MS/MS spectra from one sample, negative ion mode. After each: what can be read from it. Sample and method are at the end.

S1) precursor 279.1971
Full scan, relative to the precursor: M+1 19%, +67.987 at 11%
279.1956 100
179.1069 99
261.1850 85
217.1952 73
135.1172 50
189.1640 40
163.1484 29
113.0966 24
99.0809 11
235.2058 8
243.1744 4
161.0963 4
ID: C17H28O3, seen as [M-H]-: FA 17:3;O. Compound class: fatty acid. Retention 10.1 min. Collision energy 35.
Assigned peaks: 113.0966 C7H13O-; 135.1172 C10H15-; 163.1484 C12H19-; 179.1069 C11H15O2-; 189.1640 C14H21-; 217.1952 C16H25-; 235.2058 C16H27O-; 261.1850 C17H25O2-; 279.1956 C17H27O3- (precursor)

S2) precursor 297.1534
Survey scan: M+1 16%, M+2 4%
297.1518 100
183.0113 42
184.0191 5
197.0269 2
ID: Likely formula C16H26O3S ([M-H]-, ion C16H25O3S-). Class: Benzene and substituted derivatives. Retention 10.1 min. Collision energy 35.
Candidates for C16H26O3S [M-H]-, with the chance of each: 0.19 4-decan-3-ylbenzenesulfonic acid, CCCCCCCC(CC)c1ccc(S(=O)(=O)O)cc1; 0.07 4-decan-2-ylbenzenesulfonic acid, CCCCCCCCC(C)c1ccc(S(=O)(=O)O)cc1; 0.05 4-decylbenzenesulfonic acid, CCCCCCCCCCc1ccc(S(=O)(=O)O)cc1; 0.04 4-decan-5-ylbenzenesulfonic acid, CCCCCC(CCCC)c1ccc(S(=O)(=O)O)cc1; 0.04 C10-LAS, CCCCCCC(CCC)c1ccc(S(=O)(=O)O)cc1; 0.61 not listed
Assigned peaks: 183.0113 C8H7O3S-; 184.0191 C8H8O3S-•; 197.0269 C9H9O3S-; 297.1518 C16H25O3S- (precursor)

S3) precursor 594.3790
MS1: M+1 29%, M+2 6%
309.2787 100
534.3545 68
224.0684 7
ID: Level 3: LPC 20:1 | C28H56NO7P | [M+HCOO]-. Retention 10.2 min. Collision energy 35.
Assigned peaks: 224.0684 C7H15NO5P-; 309.2787 C20H37O2-; 534.3545 C27H53NO7P-

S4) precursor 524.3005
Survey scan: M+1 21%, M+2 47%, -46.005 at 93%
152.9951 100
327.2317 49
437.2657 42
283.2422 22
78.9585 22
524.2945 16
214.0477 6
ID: [M-H]- of C24H48NO9P. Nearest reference: LPS 18:0; the fit is partial. The spectrum gives chain length, not branching or attachment site. Belongs to lysophosphatidylserine. Retention 10.2 min. Collision energy 35.
Assigned peaks: 78.9585 O3P-; 152.9951 C3H6O5P-; 437.2657 C21H42O7P-; 524.2945 C24H47NO9P- (precursor)

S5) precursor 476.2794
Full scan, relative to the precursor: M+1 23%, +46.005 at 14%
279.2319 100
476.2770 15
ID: [M-H]- of LPE 18:2, C23H44NO7P (rule-based lipid annotation). Double-bond position and branching are not determined. Retention 10.3 min. Collision energy 35.
Assigned peaks: 279.2319 C18H31O2-; 476.2770 C23H43NO7P- (precursor)

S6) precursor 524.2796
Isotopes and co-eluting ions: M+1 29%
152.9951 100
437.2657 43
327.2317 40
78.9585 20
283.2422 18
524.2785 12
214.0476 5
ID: [M-H]- of LPE 22:6, C27H44NO7P (rule-based lipid annotation). Retention 10.3 min. Collision energy 35.
Assigned peaks: 78.9585 O3P-; 152.9951 C3H6O5P-; 214.0476 C5H13NO6P-; 283.2422 C21H31-; 327.2317 C22H31O2-; 524.2785 C27H43NO7P- (precursor)

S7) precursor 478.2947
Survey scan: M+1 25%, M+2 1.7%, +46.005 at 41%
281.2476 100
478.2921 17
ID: Lipid: LPE 18:1 (C23H46NO7P, [M-H]-). Retention 10.3 min. Collision energy 35.
Assigned peaks: 281.2476 C18H33O2-; 478.2921 C23H45NO7P- (precursor)

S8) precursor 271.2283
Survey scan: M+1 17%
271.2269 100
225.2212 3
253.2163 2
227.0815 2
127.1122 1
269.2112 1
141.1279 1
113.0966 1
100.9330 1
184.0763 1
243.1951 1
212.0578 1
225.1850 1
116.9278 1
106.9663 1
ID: Composition C16H31O3-; not identified further. Class: Fatty Acyls. Retention 10.5 min. Collision energy 35.
Assigned peaks: 113.0966 C7H13O-; 127.1122 C8H15O-; 141.1279 C9H17O-; 225.1850 C14H25O2-; 225.2212 C15H29O-; 243.1951 C14H27O3-; 253.2163 C16H29O2-; 271.2269 C16H31O3- (precursor)

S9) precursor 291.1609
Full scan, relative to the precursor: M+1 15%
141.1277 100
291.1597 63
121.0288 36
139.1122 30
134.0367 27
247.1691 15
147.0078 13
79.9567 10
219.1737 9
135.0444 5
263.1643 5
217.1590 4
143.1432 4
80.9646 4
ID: Composition C17H23O4-; not identified further. Class: Benzene and substituted derivatives. Retention 10.5 min. Collision energy 35.
Assigned peaks: 121.0288 C7H5O2-; 134.0367 C8H6O2-•; 135.0444 C8H7O2-; 139.1122 C9H15O-; 141.1277 C9H17O-; 143.1432 C9H19O-; 217.1590 C15H21O-; 219.1737 C15H23O-; 247.1691 C16H23O2-; 263.1643 C16H23O3-; 291.1597 C17H23O4- (precursor)

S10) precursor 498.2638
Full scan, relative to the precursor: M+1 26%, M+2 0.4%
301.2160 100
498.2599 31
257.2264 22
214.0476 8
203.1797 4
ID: LPE 20:5, C25H42NO7P, [M-H]-; lysophosphatidylethanolamine by its class-specific fragments. The chain is known only by its carbons and double bonds. Retention 10.5 min. Collision energy 35.
Assigned peaks: 203.1797 C15H23-; 214.0476 C5H13NO6P-; 257.2264 C19H29-; 301.2160 C20H29O2-; 498.2599 C25H41NO7P- (precursor)

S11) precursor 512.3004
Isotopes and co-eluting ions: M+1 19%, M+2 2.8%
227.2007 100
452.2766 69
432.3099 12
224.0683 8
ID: [M+HCOO]- of LPC 14:0, C22H46NO7P (rule-based lipid annotation). Retention 10.6 min. Collision energy 35.
Assigned peaks: 224.0683 C7H15NO5P-; 227.2007 C14H27O2-; 452.2766 C21H43NO7P-

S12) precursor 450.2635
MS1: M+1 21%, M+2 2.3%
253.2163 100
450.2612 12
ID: lysophosphatidylethanolamine; LPE 16:1; C21H42NO7P; [M-H]-. Retention 10.6 min. Collision energy 35.
Assigned peaks: 253.2163 C16H29O2-; 450.2612 C21H41NO7P- (precursor)

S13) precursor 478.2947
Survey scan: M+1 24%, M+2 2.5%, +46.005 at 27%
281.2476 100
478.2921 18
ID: lysophosphatidylethanolamine; LPE 18:1; C23H46NO7P; [M-H]-. Retention 10.7 min. Collision energy 35.
Assigned peaks: 281.2476 C18H33O2-; 478.2921 C23H45NO7P- (precursor)

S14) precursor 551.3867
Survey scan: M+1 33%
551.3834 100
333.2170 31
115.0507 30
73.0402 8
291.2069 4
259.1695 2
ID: Neutral formula C34H52N2O4 ([M-H]-); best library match Antioxidant 1024, SMILES CC(C)(C)c1cc(CCC(=O)NNC(=O)CCc2cc(C(C)(C)C)c(O)c(C(C)(C)C)c2)cc(C(C)(C)C)c1O. Retention 10.7 min. Collision energy 35.
Assigned peaks: 73.0402 C2H5N2O-; 115.0507 C4H7N2O2-; 259.1695 C17H23O2-; 291.2069 C17H27N2O2-; 333.2170 C19H29N2O3-; 551.3834 C34H51N2O4- (precursor)

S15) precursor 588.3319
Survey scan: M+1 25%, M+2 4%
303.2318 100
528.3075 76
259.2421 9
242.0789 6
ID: LPC 20:4, C28H50NO7P, [M+HCOO]-; lysophosphatidylcholine by its class-specific fragments. Double-bond position and branching are not determined. Retention 10.7 min. Collision energy 35.
Assigned peaks: 242.0789 C7H17NO6P-; 259.2421 C19H31-; 303.2318 C20H31O2-; 528.3075 C27H47NO7P-

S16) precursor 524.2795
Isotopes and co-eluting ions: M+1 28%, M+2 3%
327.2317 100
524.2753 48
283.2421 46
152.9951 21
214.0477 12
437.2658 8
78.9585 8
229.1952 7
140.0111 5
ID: Fragments are those of a lysophosphatidylethanolamine. Mass fits LPE 22:6, C27H44NO7P, as [M-H]-. Retention 10.7 min. Collision energy 35.
Assigned peaks: 78.9585 O3P-; 140.0111 C2H7NO4P-; 152.9951 C3H6O5P-; 214.0477 C5H13NO6P-; 229.1952 C17H25-; 283.2421 C21H31-; 327.2317 C22H31O2-; 524.2753 C27H43NO7P- (precursor)

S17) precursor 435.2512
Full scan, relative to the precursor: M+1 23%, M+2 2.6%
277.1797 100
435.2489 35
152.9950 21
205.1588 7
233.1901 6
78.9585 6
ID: Likely formula C23H36N2O6 ([M-H]-, ion C23H35N2O6-). Class: Carboxylic acids and derivatives. Retention 10.8 min. Collision energy 35.
Candidates for C23H36N2O6 [M-H]-, with the chance of each: 0.21 CC(C)(C)c1cc(CCC(=O)OCCNC(=O)C(=O)NCCO)cc(C(C)(C)C)c1O (in silico); 0.79 not listed
Assigned peaks: 205.1588 C14H21O-; 233.1901 C16H25O-; 277.1797 C17H25O3-; 435.2489 C23H35N2O6- (precursor)

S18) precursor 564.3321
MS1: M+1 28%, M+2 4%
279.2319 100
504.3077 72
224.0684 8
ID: Lipid: LPC 18:2 (C26H50NO7P, [M+HCOO]-). Retention 10.9 min. Collision energy 35.
Assigned peaks: 224.0684 C7H15NO5P-; 279.2319 C18H31O2-; 504.3077 C25H47NO7P-

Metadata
Organism: Homo sapiens
MS platform: Thermo Fusion Tribrid Orbitrap
Preparation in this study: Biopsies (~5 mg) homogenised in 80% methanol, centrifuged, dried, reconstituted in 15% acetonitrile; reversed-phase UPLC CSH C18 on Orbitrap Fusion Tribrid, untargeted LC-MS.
Sample: material: colon biopsy; clinical group: ulcerative colitis; treatment: after FMT-AID; sample source: Biopsy; chromatography: Reversed phase; ACQUITY UPLC CSH C18 (100 x 1 mm, 1.7 um)
Dataset: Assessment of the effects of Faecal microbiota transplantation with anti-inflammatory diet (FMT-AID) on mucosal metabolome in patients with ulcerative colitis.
